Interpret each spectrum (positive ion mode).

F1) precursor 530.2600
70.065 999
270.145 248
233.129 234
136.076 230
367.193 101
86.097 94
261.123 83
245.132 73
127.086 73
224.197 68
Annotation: C26H36N5O7+; most likely C26H35N5O7 as [M+H]+. No structure assigned. Likely class: Polypeptides. RT 2.0 min.
Peaks: m/z 367.193 C24H23N4+ (C2H13NO7 lost); m/z 270.145 C12H20N3O4+; m/z 261.123 C14H17N2O3+; m/z 245.132 C19H17+; m/z 233.129 C13H17N2O2+; m/z 136.076 C8H10NO+; m/z 127.086 C6H11N2O+; m/z 86.097 C5H12N+; m/z 70.065 C4H8N+
Candidates for C26H35N5O7 [M+H]+, with the chance of each: 0.19 NC(Cc1ccc(O)cc1)C(=O)N1CCCC1C(=O)N1CCCC1C(=O)NCC(=O)N1CCCC1C(=O)O (in silico); 0.81 other

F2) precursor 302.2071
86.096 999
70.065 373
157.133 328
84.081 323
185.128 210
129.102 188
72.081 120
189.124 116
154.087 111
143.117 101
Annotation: C14H28N3O4+; most likely C14H27N3O4 as [M+H]+. No structure assigned. RT 2.1 min.
Peaks: m/z 189.124 C8H17N2O3+ (C6H11NO lost); m/z 185.128 C9H17N2O2+ (C5H11NO2 lost); m/z 157.133 C8H17N2O+ (C6H11NO3 lost); m/z 154.087 C8H12NO2+ (C6H16N2O2 lost); m/z 143.117 C7H15N2O+ (C7H13NO3 lost); m/z 129.102 C6H13N2O+ (C8H15NO3 lost); m/z 86.096 C5H12N+; m/z 84.081 C5H10N+; m/z 72.081 C4H10N+; m/z 70.065 C4H8N+
Candidates for C14H27N3O4 [M+H]+, with the chance of each: 0.08 Ala-Ile-Val, CCC(C)C(NC(=O)C(C)N)C(=O)NC(C(=O)O)C(C)C; 0.07 Ala-Val-Ile, CCC(C)C(NC(=O)C(NC(=O)C(C)N)C(C)C)C(=O)O; 0.85 other

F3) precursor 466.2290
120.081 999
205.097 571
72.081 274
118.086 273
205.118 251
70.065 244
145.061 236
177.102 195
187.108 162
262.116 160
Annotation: C21H32N5O7+; most likely C21H31N5O7 as [M+H]+. No structure assigned. Likely class: Polypeptides. RT 2.1 min.
Peaks: m/z 205.118 C8H17N2O4+; m/z 205.097 C11H13N2O2+; m/z 187.108 C8H15N2O3+; m/z 177.102 C10H13N2O+; m/z 145.061 C5H9N2O3+; m/z 120.081 C8H10N+; m/z 118.086 C5H12NO2+; m/z 72.081 C4H10N+; m/z 70.065 C4H8N+
Candidates for C21H31N5O7 [M+H]+, with the chance of each: 0.20 CC(C)C(NC(=O)C(CO)NC(=O)CNC(=O)CNC(=O)C(N)Cc1ccccc1)C(=O)O (in silico); 0.04 CC(C)C(NC(=O)C(CO)NC(=O)CNC(=O)C(Cc1ccccc1)NC(=O)CN)C(=O)O; 0.76 other

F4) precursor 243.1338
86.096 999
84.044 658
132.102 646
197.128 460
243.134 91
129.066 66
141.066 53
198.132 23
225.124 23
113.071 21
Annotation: Level 3: related to the [M+H]+ ion of Pyroglutamylvaline, CC(C)C(NC(=O)C1CCC(=O)N1)C(=O)O, with +CH2 (+14.0157 Da). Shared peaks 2, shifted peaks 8. That gives C11H18N2O4 ([M+H]+). Probably one more CH2 (methylated form or homolog); the site is not known. Treat the relationship as a lead only. RT 2.1 min.
Peaks: m/z 243.134 precursor; m/z 225.124 C11H17N2O3+ (H2O lost); m/z 197.128 C10H17N2O2+ (CH2O2 lost); m/z 132.102 C6H14NO2+ (C5H5NO2 lost); m/z 129.066 C5H9N2O2+ (C6H10O2 lost); m/z 86.096 C5H12N+ (C6H7NO4 lost); m/z 84.044 C4H6NO+ (C7H13NO3 lost)

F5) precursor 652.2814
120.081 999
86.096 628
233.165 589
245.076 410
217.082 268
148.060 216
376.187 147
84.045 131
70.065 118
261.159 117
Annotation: C29H42N5O12+; most likely C29H41N5O12 as [M+H]+. No structure assigned. Likely class: Polypeptides. RT 2.3 min.
Peaks: m/z 376.187 C19H26N3O5+; m/z 261.159 C15H21N2O2+; m/z 245.076 C9H13N2O6+; m/z 233.165 C14H21N2O+; m/z 217.082 C8H13N2O5+; m/z 148.060 C5H10NO4+; m/z 120.081 C8H10N+; m/z 86.096 C5H12N+; m/z 84.045 C4H6NO+; m/z 70.065 C4H8N+
Candidates for C29H41N5O12 [M+H]+, with the chance of each: 0.15 CCC(C)C(NC(=O)C(N)Cc1ccccc1)C(=O)NC(CC(=O)O)C(=O)NC(CCC(=O)O)C(=O)NC(CCC(=O)O)C(=O)O (in silico); 0.06 CC(C)CC(NC(=O)C(N)Cc1ccccc1)C(=O)NC(CC(=O)O)C(=O)NC(CCC(=O)O)C(=O)NC(CCC(=O)O)C(=O)O (in silico); 0.79 other

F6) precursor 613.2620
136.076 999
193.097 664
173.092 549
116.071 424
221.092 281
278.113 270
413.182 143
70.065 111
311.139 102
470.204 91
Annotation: C29H37N6O9+; most likely C29H36N6O9 as [M+H]+. No structure assigned. Likely class: Polypeptides. RT 2.4 min.
Peaks: m/z 470.204 C23H28N5O6+ (C6H9NO3 lost); m/z 311.139 C18H19N2O3+; m/z 278.113 C13H16N3O4+; m/z 221.092 C11H13N2O3+; m/z 193.097 C10H13N2O2+; m/z 173.092 C7H13N2O3+; m/z 136.076 C8H10NO+; m/z 116.071 C5H10NO2+; m/z 70.065 C4H8N+
Candidates for C29H36N6O9 [M+H]+, with the chance of each: 0.09 NC(Cc1ccc(O)cc1)C(=O)NCC(=O)NCC(=O)NC(Cc1ccc(O)cc1)C(=O)NCC(=O)N1CCCC1C(=O)O (in silico); 0.06 NCC(=O)NC(Cc1ccc(O)cc1)C(=O)NCC(=O)NC(Cc1ccc(O)cc1)C(=O)NCC(=O)N1CCCC1C(=O)O (in silico); 0.85 other

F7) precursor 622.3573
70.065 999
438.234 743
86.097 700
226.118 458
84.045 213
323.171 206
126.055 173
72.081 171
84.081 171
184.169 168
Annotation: C29H48N7O8+; most likely C29H47N7O8 as [M+H]+. No structure assigned. Likely class: Polypeptides. RT 2.5 min.
Peaks: m/z 438.234 C20H32N5O6+ (C9H16N2O2 lost); m/z 226.118 C10H16N3O3+; m/z 184.169 C11H22NO+; m/z 126.055 C6H8NO2+; m/z 86.097 C5H12N+; m/z 84.081 C5H10N+; m/z 84.045 C4H6NO+; m/z 72.081 C4H10N+; m/z 70.065 C4H8N+

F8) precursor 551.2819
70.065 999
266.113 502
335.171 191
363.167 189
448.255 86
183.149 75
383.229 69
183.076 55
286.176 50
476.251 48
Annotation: C25H39N6O8+; most likely C25H38N6O8 as [M+H]+. No structure assigned. Likely class: Polypeptides. RT 2.6 min.
Peaks: m/z 476.251 C23H34N5O6+ (C2H5NO2 lost); m/z 448.255 C22H34N5O5+ (C3H5NO3 lost); m/z 383.229 C18H31N4O5+ (C7H8N2O3 lost); m/z 363.167 C17H23N4O5+ (C8H16N2O3 lost); m/z 286.176 C13H24N3O4+; m/z 266.113 C12H16N3O4+; m/z 183.149 C10H19N2O+; m/z 183.076 C8H11N2O3+; m/z 70.065 C4H8N+

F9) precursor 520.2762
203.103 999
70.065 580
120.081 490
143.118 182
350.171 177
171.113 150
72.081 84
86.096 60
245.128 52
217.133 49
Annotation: C25H38N5O7+; most likely C25H37N5O7 as [M+H]+. No structure assigned. Likely class: Polypeptides. RT 2.6 min.
Peaks: m/z 350.171 C17H24N3O5+ (C8H14N2O2 lost); m/z 245.128 C14H17N2O2+; m/z 217.133 C13H17N2O+; m/z 203.103 C8H15N2O4+; m/z 171.113 C8H15N2O2+; m/z 143.118 C7H15N2O+; m/z 120.081 C8H10N+; m/z 86.096 C5H12N+; m/z 72.081 C4H10N+; m/z 70.065 C4H8N+
Candidates for C25H37N5O7 [M+H]+, with the chance of each: 0.14 CC(N)C(=O)NC(C(=O)NC(Cc1ccccc1)C(=O)N1CCCC1C(=O)NC(CO)C(=O)O)C(C)C (in silico); 0.86 other

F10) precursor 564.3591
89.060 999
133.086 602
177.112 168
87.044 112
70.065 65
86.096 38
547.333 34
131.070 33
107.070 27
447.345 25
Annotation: Composition C24H54NO13+; not identified further. Likely class: Organooxygen compounds. RT 3.0 min.
Peaks: m/z 177.112 C8H17O4+; m/z 133.086 C6H13O3+; m/z 89.060 C4H9O2+; m/z 87.044 C4H7O2+

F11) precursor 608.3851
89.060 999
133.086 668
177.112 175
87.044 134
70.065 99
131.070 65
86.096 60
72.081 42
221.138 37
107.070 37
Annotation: Composition C26H58NO14+; not identified further. Likely class: Organooxygen compounds. RT 3.1 min.
Peaks: m/z 177.112 C8H17O4+; m/z 133.086 C6H13O3+; m/z 131.070 C6H11O3+; m/z 89.060 C4H9O2+; m/z 87.044 C4H7O2+

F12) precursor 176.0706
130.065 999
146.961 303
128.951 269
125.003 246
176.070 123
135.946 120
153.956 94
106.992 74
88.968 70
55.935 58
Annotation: C10H9NO2, seen as [M+H]+; assigned to Indole-3-acetic acid, O=C(O)Cc1c[nH]c2ccccc12. Likely class: Indoles and derivatives. RT 3.2 min.
Peaks: m/z 176.070 precursor; m/z 130.065 C9H8N+ indolylmethyl (quinolinium)
Candidates for C10H9NO2 [M+H]+, with the chance of each: 0.90 Indole-3-acetic acid, O=C(O)Cc1c[nH]c2ccccc12; 0.10 other

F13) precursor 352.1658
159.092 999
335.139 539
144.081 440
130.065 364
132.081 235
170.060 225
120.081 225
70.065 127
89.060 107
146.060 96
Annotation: [M+H]+, C20H21N3O3, NC(Cc1c[nH]c2ccccc12)C(=O)NC(Cc1ccccc1)C(=O)O, Trp-Phe [level 2]. Compound class: Organic acids and derivatives / Carboxylic acids and derivatives. RT 3.2 min.
Peaks: m/z 335.139 C20H19N2O3+ (NH3 lost); m/z 170.060 C11H8NO+ (C9H14N2O2 lost); m/z 159.092 C10H11N2+ tryptophan immonium; m/z 146.060 C9H8NO+; m/z 144.081 C10H10N+; m/z 132.081 C9H10N+ (piece *Cc1c[nH]c2ccccc12); m/z 130.065 C9H8N+ indolylmethyl (quinolinium); m/z 120.081 C8H10N+ phenylalanine immonium

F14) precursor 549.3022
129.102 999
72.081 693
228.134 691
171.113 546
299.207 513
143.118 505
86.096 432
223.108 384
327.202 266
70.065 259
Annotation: C26H41N6O7+; most likely C26H40N6O7 as [M+H]+. No structure assigned. Likely class: Polypeptides. RT 3.2 min.
Peaks: m/z 327.202 C15H27N4O4+; m/z 299.207 C14H27N4O3+; m/z 228.134 C10H18N3O3+; m/z 223.108 C11H15N2O3+; m/z 171.113 C8H15N2O2+; m/z 143.118 C7H15N2O+; m/z 129.102 C6H13N2O+; m/z 86.096 C5H12N+; m/z 72.081 C4H10N+; m/z 70.065 C4H8N+
Candidates for C26H40N6O7 [M+H]+, with the chance of each: 0.18 CC(C)CC(NC(=O)CN)C(=O)NCC(=O)NC(C(=O)NCC(=O)NC(Cc1ccccc1)C(=O)O)C(C)C (in silico); 0.82 other

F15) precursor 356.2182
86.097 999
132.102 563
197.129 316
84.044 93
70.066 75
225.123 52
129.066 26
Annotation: Composition C17H30N3O5+; not identified further. RT 3.3 min.
Peaks: m/z 225.123 C11H17N2O3+ (C6H13NO2 lost); m/z 197.129 C10H17N2O2+ (C7H13NO3 lost); m/z 132.102 C6H14NO2+; m/z 86.097 C5H12N+; m/z 84.044 C4H6NO+; m/z 70.066 C4H8N+

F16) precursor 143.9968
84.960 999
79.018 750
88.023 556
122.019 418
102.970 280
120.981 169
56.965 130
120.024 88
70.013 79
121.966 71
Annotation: Unknown. RT 3.4 min.

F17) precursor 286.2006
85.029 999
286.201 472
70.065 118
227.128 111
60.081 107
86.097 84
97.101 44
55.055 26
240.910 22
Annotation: Fragments are those of a acylcarnitine. Mass fits CAR 8:1, C15H27NO4, as [M+H]+. RT 3.4 min.
Peaks: m/z 286.201 precursor; m/z 227.128 C12H19O4+ (C3H9N lost); m/z 97.101 C7H13+ (C8H15NO4 lost); m/z 86.097 C5H12N+; m/z 85.029 C4H5O2+; m/z 70.065 C4H8N+; m/z 60.081 C3H10N+

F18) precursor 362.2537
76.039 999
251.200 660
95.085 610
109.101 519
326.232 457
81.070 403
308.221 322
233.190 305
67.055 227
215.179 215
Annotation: C18H36NO6+; most likely C18H35NO6 as [M+H]+. No structure assigned. Likely class: Carboxylic acids and derivatives. RT 3.4 min.
Peaks: m/z 326.232 C18H32NO4+ (2 H2O lost); m/z 308.221 C18H30NO3+ (3 H2O lost); m/z 251.200 C16H27O2+ (C2H9NO4 lost); m/z 233.190 C16H25O+ (C2H11NO5 lost); m/z 215.179 C16H23+ (C2H13NO6 lost); m/z 109.101 C8H13+; m/z 95.085 C7H11+; m/z 81.070 C6H9+; m/z 76.039 C2H6NO2+; m/z 67.055 C5H7+
Candidates for C18H35NO6 [M+H]+, with the chance of each: 0.16 O=C(O)CNC(=O)CCCCCCCC(O)C(O)CCCCCCO (in silico); 0.84 other

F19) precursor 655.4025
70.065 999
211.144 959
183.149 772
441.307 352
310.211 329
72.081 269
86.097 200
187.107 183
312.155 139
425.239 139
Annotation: C31H55N6O9+; most likely C31H54N6O9 as [M+H]+. No structure assigned. RT 3.6 min.
Peaks: m/z 425.239 C20H33N4O6+; m/z 312.155 C14H22N3O5+; m/z 310.211 C16H28N3O3+; m/z 211.144 C11H19N2O2+; m/z 187.107 C8H15N2O3+; m/z 183.149 C10H19N2O+; m/z 86.097 C5H12N+; m/z 72.081 C4H10N+; m/z 70.065 C4H8N+

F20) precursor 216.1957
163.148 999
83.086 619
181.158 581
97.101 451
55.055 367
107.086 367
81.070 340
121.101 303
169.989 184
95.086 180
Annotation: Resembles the [M+H]+ spectrum of 12-Hydroxy lauric acid (O=C(O)CCCCCCCCCCCO, m/z 217.1798); the precursor differs by +HN -O. (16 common, 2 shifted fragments) Likely C12H25NO2, observed as [M+H]+. Likely change: O replaced by NH (such as acid to amide). The link is tentative. RT 4.1 min.
Peaks: m/z 181.158 C12H21O+ (H2O + NH3 lost); m/z 163.148 C12H19+ (2 H2O + NH3 lost); m/z 121.101 C9H13+ (C3H13NO2 lost); m/z 107.086 C8H11+ (C4H15NO2 lost); m/z 97.101 C7H13+ (C5H13NO2 lost); m/z 95.086 C7H11+ (C5H15NO2 lost); m/z 83.086 C6H11+ (C6H15NO2 lost); m/z 81.070 C6H9+ (C6H17NO2 lost); m/z 55.055 C4H7+ (C8H19NO2 lost)

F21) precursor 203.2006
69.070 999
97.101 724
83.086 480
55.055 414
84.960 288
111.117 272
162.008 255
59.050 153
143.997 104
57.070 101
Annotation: C12H27O2+; most likely C12H26O2 as [M+H]+. No structure assigned. RT 4.8 min.
Peaks: m/z 111.117 C8H15+ (C4H12O2 lost); m/z 97.101 C7H13+ (C5H14O2 lost); m/z 83.086 C6H11+ (C6H16O2 lost); m/z 69.070 C5H9+ (C7H18O2 lost); m/z 59.050 C3H7O+ (C9H20O lost); m/z 57.070 C4H9+ (C8H18O2 lost); m/z 55.055 C4H7+ (C8H20O2 lost)

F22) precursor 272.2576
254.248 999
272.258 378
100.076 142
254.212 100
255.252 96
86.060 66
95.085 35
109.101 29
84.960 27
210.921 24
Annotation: C16H34NO2+; most likely C16H33NO2 as [M+H]+. No structure assigned. RT 5.1 min.
Peaks: m/z 272.258 precursor; m/z 254.248 C16H32NO+ (H2O lost); m/z 100.076 C5H10NO+ (C11H24O lost); m/z 86.060 C4H8NO+ (C12H26O lost)
Candidates for C16H33NO2 [M+H]+, with the chance of each: 0.11 CCCCCCCCCCCCN1CCOC(O)C1 (in silico); 0.89 other

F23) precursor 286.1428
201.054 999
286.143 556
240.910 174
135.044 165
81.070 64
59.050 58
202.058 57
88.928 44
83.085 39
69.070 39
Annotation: Composition C17H20NO3+; not identified further. Likely class: Benzodioxoles. RT 5.3 min.
Peaks: m/z 286.143 precursor; m/z 201.054 C12H9O3+ (C5H11N lost); m/z 135.044 C8H7O2+ (C9H13NO lost); m/z 81.070 C6H9+; m/z 59.050 C3H7O+

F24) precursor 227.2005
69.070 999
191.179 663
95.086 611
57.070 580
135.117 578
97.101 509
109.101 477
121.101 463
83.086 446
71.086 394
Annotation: Composition C14H27O2+; not identified further. RT 5.4 min.
Peaks: m/z 191.179 C14H23+ (2 H2O lost); m/z 121.101 C9H13+ (C5H14O2 lost); m/z 109.101 C8H13+ (C6H14O2 lost); m/z 97.101 C7H13+ (C7H14O2 lost); m/z 95.086 C7H11+ (C7H16O2 lost); m/z 83.086 C6H11+ (C8H16O2 lost); m/z 71.086 C5H11+ (C9H16O2 lost); m/z 69.070 C5H9+ (C9H18O2 lost); m/z 57.070 C4H9+ (C10H18O2 lost)

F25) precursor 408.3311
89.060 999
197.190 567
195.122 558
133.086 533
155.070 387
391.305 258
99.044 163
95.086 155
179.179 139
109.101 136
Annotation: Formula only (level 4): C21H42O6, [M+NH4]+. RT 5.6 min.
Peaks: m/z 391.305 C21H43O6+ (NH3 lost); m/z 197.190 C13H25O+; m/z 195.122 C8H19O5+; m/z 179.179 C13H23+; m/z 155.070 C8H11O3+; m/z 109.101 C8H13+; m/z 99.044 C5H7O2+; m/z 95.086 C7H11+

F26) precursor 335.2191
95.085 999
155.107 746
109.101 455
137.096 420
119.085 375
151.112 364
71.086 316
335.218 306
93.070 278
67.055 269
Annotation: Composition C20H31O4+; not identified further. RT 5.6 min.
Peaks: m/z 335.218 precursor; m/z 155.107 C9H15O2+ (C11H16O2 lost); m/z 151.112 C10H15O+ (C10H16O3 lost); m/z 137.096 C9H13O+ (C11H18O3 lost); m/z 119.085 C9H11+; m/z 109.101 C8H13+; m/z 95.085 C7H11+; m/z 93.070 C7H9+; m/z 71.086 C5H11+; m/z 67.055 C5H7+

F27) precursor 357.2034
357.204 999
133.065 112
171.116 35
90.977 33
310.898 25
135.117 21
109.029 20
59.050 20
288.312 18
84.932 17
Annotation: Composition C20H30NaO4+; not identified further. Another ion of the same compound would help confirm this. RT 5.6 min.
Peaks: m/z 357.204 precursor; m/z 171.116 C13H15+ (C7H15NaO4 lost); m/z 135.117 C10H15+; m/z 133.065 C9H9O+; m/z 109.029 C6H5O2+; m/z 59.050 C3H7O+

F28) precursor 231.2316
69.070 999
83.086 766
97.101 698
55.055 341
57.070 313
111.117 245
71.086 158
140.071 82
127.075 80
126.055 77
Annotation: C14H31O2+; most likely C14H30O2 as [M+H]+. No structure assigned. RT 5.6 min.
Peaks: m/z 111.117 C8H15+ (C6H16O2 lost); m/z 97.101 C7H13+ (C7H18O2 lost); m/z 83.086 C6H11+ (C8H20O2 lost); m/z 71.086 C5H11+ (C9H20O2 lost); m/z 69.070 C5H9+ (C9H22O2 lost); m/z 57.070 C4H9+ (C10H22O2 lost); m/z 55.055 C4H7+ (C10H24O2 lost)

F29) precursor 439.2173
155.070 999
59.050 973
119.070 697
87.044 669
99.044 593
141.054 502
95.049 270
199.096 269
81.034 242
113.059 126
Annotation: Tentative composition C19H35O11+. RT 5.8 min.
Peaks: m/z 199.096 C10H15O4+; m/z 155.070 C8H11O3+; m/z 141.054 C7H9O3+; m/z 119.070 C5H11O3+; m/z 113.059 C6H9O2+; m/z 99.044 C5H7O2+; m/z 95.049 C6H7O+; m/z 87.044 C4H7O2+; m/z 81.034 C5H5O+; m/z 59.050 C3H7O+

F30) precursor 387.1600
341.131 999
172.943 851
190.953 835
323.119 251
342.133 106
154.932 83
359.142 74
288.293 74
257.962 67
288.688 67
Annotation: No confident match or formula. RT 5.8 min.

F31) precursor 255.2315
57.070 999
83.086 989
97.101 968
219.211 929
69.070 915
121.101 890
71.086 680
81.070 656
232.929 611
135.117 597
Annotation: Composition C16H31O2+; not identified further. Likely class: Fatty Acyls. RT 6.0 min.
Peaks: m/z 219.211 C16H27+ (2 H2O lost); m/z 135.117 C10H15+ (C6H16O2 lost); m/z 121.101 C9H13+ (C7H18O2 lost); m/z 97.101 C7H13+ (C9H18O2 lost); m/z 83.086 C6H11+ (C10H20O2 lost); m/z 81.070 C6H9+ (C10H22O2 lost); m/z 71.086 C5H11+ (C11H20O2 lost); m/z 69.070 C5H9+ (C11H22O2 lost); m/z 57.070 C4H9+ (C12H22O2 lost)

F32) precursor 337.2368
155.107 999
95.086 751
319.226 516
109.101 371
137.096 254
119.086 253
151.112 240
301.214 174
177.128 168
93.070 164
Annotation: Composition C20H33O4+; not identified further. RT 6.1 min.
Peaks: m/z 319.226 C20H31O3+ (H2O lost); m/z 177.128 C12H17O+ (C8H16O3 lost); m/z 155.107 C9H15O2+ (C11H18O2 lost); m/z 151.112 C10H15O+ (C10H18O3 lost); m/z 137.096 C9H13O+; m/z 119.086 C9H11+; m/z 109.101 C8H13+; m/z 95.086 C7H11+; m/z 93.070 C7H9+

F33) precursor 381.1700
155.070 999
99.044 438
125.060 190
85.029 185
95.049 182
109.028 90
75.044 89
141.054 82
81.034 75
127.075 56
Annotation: Best formula C23H24O5 as [M+H]+; not identified further. RT 6.4 min.
Peaks: m/z 155.070 C8H11O3+; m/z 141.054 C7H9O3+; m/z 127.075 C7H11O2+; m/z 125.060 C7H9O2+; m/z 109.028 C6H5O2+; m/z 99.044 C5H7O2+; m/z 95.049 C6H7O+; m/z 85.029 C4H5O2+; m/z 81.034 C5H5O+; m/z 75.044 C3H7O2+

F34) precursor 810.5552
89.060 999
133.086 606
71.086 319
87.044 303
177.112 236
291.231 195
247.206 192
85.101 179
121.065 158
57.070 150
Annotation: C41H80NO14+; most likely C41H76O14 as [M+NH4]+. No structure assigned. Likely class: Phenol ethers. RT 6.6 min.
Peaks: m/z 291.231 C19H31O2+; m/z 247.206 C17H27O+; m/z 177.112 C8H17O4+; m/z 133.086 C6H13O3+; m/z 121.065 C8H9O+; m/z 89.060 C4H9O2+; m/z 87.044 C4H7O2+; m/z 85.101 C6H13+; m/z 71.086 C5H11+; m/z 57.070 C4H9+
Candidates for C41H76O14 [M+NH4]+, with the chance of each: 0.46 CCCCCCCCCc1ccc(OCCOCCOCCOCCOCCOCCOCCOCCOCCOCCOCCOCCOCCO)cc1; 0.07 CCCCCCC(C)(C)c1ccc(OCCOCCOCCOCCOCCOCCOCCOCCOCCOCCOCCOCCOCCO)cc1; 0.05 CCC(C)CCC(CC)c1ccc(OCCOCCOCCOCCOCCOCCOCCOCCOCCOCCOCCOCCOCCO)cc1; 0.04 CCCCCC(C)(CC)c1ccc(OCCOCCOCCOCCOCCOCCOCCOCCOCCOCCOCCOCCOCCO)cc1; 0.38 other

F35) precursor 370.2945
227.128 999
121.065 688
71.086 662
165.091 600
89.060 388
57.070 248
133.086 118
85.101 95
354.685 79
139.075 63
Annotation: C21H40NO4+; most likely C21H36O4 as [M+NH4]+. No structure assigned. Likely class: Phenol ethers. RT 6.7 min.
Peaks: m/z 227.128 C12H19O4+ (C9H21N lost); m/z 165.091 C10H13O2+; m/z 139.075 C8H11O2+; m/z 121.065 C8H9O+; m/z 85.101 C6H13+; m/z 71.086 C5H11+; m/z 57.070 C4H9+
Candidates for C21H36O4 [M+NH4]+, with the chance of each: 0.30 CCCCCCC(C)(C)c1ccc(OCCOCCOCCO)cc1; 0.70 other

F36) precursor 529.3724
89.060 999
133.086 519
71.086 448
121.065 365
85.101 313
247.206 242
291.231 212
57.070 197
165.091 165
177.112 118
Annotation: C29H53O8+; most likely C29H52O8 as [M+H]+. No structure assigned. Likely class: Phenol ethers. RT 6.7 min.
Peaks: m/z 291.231 C19H31O2+; m/z 247.206 C17H27O+; m/z 165.091 C10H13O2+; m/z 121.065 C8H9O+; m/z 85.101 C6H13+; m/z 71.086 C5H11+; m/z 57.070 C4H9+
Candidates for C29H52O8 [M+H]+, with the chance of each: 0.43 CCCCCCCCCc1ccc(OCCOCCOCCOCCOCCOCCOCCO)cc1; 0.05 CCCCCCC(C)(C)c1ccc(OCCOCCOCCOCCOCCOCCOCCO)cc1; 0.03 CCCCCCCCCc1ccccc1OCCOCCOCCOCCOCCOCCOCCO; 0.49 other

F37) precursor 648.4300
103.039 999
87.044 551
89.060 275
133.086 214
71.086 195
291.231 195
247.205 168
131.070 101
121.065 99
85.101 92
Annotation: C33H62NO11+; most likely C33H58O11 as [M+NH4]+. No structure assigned. Likely class: Phenol ethers. RT 6.7 min.
Peaks: m/z 291.231 C19H31O2+; m/z 247.205 C17H27O+; m/z 133.086 C6H13O3+; m/z 131.070 C6H11O3+; m/z 121.065 C8H9O+; m/z 103.039 C4H7O3+; m/z 89.060 C4H9O2+; m/z 87.044 C4H7O2+; m/z 85.101 C6H13+; m/z 71.086 C5H11+
Candidates for C33H58O11 [M+NH4]+, with the chance of each: 0.11 CCCCCCCCCc1ccc(OCCOCCOCCOCCOCCOCCOCCOCCOCC(=O)O)cc1 (in silico); 0.05 CCC(C)CCC(CC)c1ccc(OCCOCCOCCOCCOCCOCCOCCOCCOCC(=O)O)cc1; 0.84 other

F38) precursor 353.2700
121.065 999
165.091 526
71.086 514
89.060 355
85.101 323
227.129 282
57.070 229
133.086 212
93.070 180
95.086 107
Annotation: C21H37O4+; most likely C21H36O4 as [M+H]+. No structure assigned. RT 6.8 min.
Peaks: m/z 227.129 C12H19O4+ (C9H18 lost); m/z 165.091 C10H13O2+ (C11H24O2 lost); m/z 121.065 C8H9O+; m/z 95.086 C7H11+; m/z 93.070 C7H9+; m/z 85.101 C6H13+; m/z 71.086 C5H11+; m/z 57.070 C4H9+
Candidates for C21H36O4 [M+H]+, with the chance of each: 0.20 2-[2-[2-(4-nonylphenoxy)ethoxy]ethoxy]ethanol, CCCCCCCCCc1ccc(OCCOCCOCCO)cc1; 0.07 CCCCCCC(C)(C)c1ccc(OCCOCCOCCO)cc1; 0.73 other

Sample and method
Source: Homo sapiens
Acquired on: Q Exactive
Study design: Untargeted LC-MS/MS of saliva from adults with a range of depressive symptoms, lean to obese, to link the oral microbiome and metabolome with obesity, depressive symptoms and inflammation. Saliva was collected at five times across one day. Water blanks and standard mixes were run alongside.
Time: waking
Extract: 80% methanol
Material: saliva
Study: SEED - Saliva Dataset
Repository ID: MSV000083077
